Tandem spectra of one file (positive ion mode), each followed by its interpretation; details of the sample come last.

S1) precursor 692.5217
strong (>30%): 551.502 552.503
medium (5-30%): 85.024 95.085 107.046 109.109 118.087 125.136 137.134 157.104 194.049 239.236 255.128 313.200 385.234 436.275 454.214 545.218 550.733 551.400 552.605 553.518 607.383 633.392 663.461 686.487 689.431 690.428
Fragments are those of a phosphatidylethanolamine. Mass fits PE 32:0, C37H74NO8P, as [M+H]+. Retention 9.2 min.
Assigned peaks: 95.085 = C7H11+; 118.087 = C5H12NO2+; 239.236 = C16H31O+; 313.200 = C17H29O5+; 385.234 = C17H38O7P+; 551.502 = C35H67O4+; 553.518 = C35H69O4+

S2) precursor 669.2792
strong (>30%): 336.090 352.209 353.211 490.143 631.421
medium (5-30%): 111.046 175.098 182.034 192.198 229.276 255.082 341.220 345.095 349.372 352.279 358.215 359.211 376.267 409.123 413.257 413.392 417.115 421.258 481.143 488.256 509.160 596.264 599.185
Level 4: C36H39F3N2O7 | [M+H]+. Retention 6.0 min.
Assigned peaks: 596.264 = C34H37F3NO5+

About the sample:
Species: Pseudomonas aeruginosa
Mass spectrometer: maXis
Preparation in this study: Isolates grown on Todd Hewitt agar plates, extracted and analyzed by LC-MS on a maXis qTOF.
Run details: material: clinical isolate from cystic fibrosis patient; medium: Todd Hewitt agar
Title: CF Strains Todd Hewitt Agar
Keywords: Cystic fibrosis, bacterial isolates
